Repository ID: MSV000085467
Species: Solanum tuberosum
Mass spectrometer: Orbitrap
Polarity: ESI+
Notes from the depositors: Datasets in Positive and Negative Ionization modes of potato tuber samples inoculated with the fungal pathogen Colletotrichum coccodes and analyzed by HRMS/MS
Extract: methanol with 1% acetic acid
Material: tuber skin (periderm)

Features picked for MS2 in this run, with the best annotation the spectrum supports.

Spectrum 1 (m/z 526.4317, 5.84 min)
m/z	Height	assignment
57.071	0.03
71.086	0.03
87.045	0.03
89.060	1.00
107.071	0.02
133.086	0.47
177.112	0.11
327.201	0.50	C14H31O8+
509.406	0.04
526.431	0.10	C27H60NO8+ (precursor)
Call: Ion C27H60NO8+, likely [M+NH4]+ of C27H56O8; structure open. Likely class: Organooxygen compounds. Confidence 0.99.
Structure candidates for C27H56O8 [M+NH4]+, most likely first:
CCCCCCCCCCCCCOCCOCCOCCOCCOCCOCCOCCO: 19%
CCCCCCCCCCCC(C)OCCOCCOCCOCCOCCOCCOCCO (in silico): 10%
something else: 71%

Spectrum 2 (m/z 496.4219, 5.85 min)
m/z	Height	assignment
87.045	0.06	C4H7O2+
89.060	1.00
103.039	0.07	C4H7O3+
107.071	0.05	C4H11O3+
133.086	0.41
177.112	0.11
283.143	0.03
283.175	0.58	C12H27O7+
297.154	0.07
496.417	0.06	C26H58NO7+ (precursor)
Call: Ion C26H58NO7+, likely [M+NH4]+ of C26H54O7; structure open. Likely class: Organooxygen compounds. Confidence 0.90.
Structure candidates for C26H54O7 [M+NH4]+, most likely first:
3,6,9,12,15,18-Hexaoxadotriacontan-1-ol, CCCCCCCCCCCCCCOCCOCCOCCOCCOCCOCCO: 30%
CCCCCCCCCCCCC(C)OCCOCCOCCOCCOCCOCCO (in silico): 7%
something else: 63%

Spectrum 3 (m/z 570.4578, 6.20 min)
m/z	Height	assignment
87.045	0.05	C4H7O2+
89.060	1.00	C4H9O2+
107.071	0.04	C4H11O3+
133.086	0.48	C6H13O3+
177.113	0.13	C8H17O4+
283.176	0.02
327.202	0.02
371.228	0.47	C16H35O9+
553.434	0.03
570.458	0.20	C29H64NO9+ (precursor)
Call: Ion C29H64NO9+, likely [M+NH4]+ of C29H60O9; structure open. Likely class: Organooxygen compounds. Confidence 0.95.
Structure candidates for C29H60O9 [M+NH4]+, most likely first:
CCCCCCCCCCCC(C)OCCOCCOCCOCCOCCOCCOCCOCCO: 26%
CCCCCCCCCCCCCOCCOCCOCCOCCOCCOCCOCCOCCO: 14%
CCCCCCCCCCC(CC)OCCOCCOCCOCCOCCOCCOCCOCCO (in silico): 4%
CCCCCCC(CCCCCC)OCCOCCOCCOCCOCCOCCOCCOCCO (in silico): 3%
something else: 53%

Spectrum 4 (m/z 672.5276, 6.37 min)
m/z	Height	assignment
87.045	0.09	C4H7O2+
89.060	1.00	C4H9O2+
133.087	0.37	C6H13O3+
177.112	0.19	C8H17O4+
363.232	0.07
379.999	0.07
423.257	0.07
459.279	0.26	C20H43O11+
462.826	0.07
672.521	0.18	C34H74NO11+ (precursor)
Call: Ion C34H74NO11+, likely [M+NH4]+ of C34H70O11; structure open. Likely class: Organooxygen compounds. Confidence 0.91.
Structure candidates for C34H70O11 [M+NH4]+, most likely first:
CCCCCCCCCCCCCCOCCOCCOCCOCCOCCOCCOCCOCCOCCOCCO: 28%
CCCCCCCCCCCCC(C)OCCOCCOCCOCCOCCOCCOCCOCCOCCOCCO (in silico): 5%
something else: 67%

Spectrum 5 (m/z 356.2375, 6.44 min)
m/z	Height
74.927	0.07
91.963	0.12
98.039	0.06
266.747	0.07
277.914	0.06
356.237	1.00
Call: Unassigned.

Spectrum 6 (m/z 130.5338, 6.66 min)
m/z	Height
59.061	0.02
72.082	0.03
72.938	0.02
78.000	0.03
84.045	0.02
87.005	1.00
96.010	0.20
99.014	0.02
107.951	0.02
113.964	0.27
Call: No confident match or formula.

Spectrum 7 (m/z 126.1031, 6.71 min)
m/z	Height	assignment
58.066	0.10	C3H8N+ loss of C3H4N2
59.061	0.44	C2H7N2+ loss of C4H5N
68.050	0.47	C4H6N+ loss of C2H6N2
70.066	0.12	C4H8N+ loss of C2H4N2
82.066	0.10	C5H8N+ loss of CH4N2
83.061	0.09	C4H7N2+ loss of C2H5N
85.077	0.31	C4H9N2+ loss of C2H3N
86.085	0.11
109.077	0.32	C6H9N2+ loss of NH3
126.103	1.00	C6H12N3+ (precursor)
Call: Composition C6H12N3+; not identified further. Confidence 1.00.

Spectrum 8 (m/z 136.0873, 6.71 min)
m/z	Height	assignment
54.035	0.07	C3H4N+ loss of C4H6N2
68.050	0.22	C4H6N+ loss of C3H4N2
80.050	0.02	C5H6N+ loss of C2H4N2
83.061	0.02	C4H7N2+ loss of C3H3N
93.046	0.03	C5H5N2+ loss of C2H5N
95.061	0.41	C5H7N2+ loss of C2H3N
96.069	0.34
109.077	0.38	C6H9N2+ loss of HCN
119.061	0.03	C7H7N2+ loss of NH3
136.087	1.00	C7H10N3+ (precursor)
Call: Composition C7H10N3+; not identified further. Confidence 1.00.
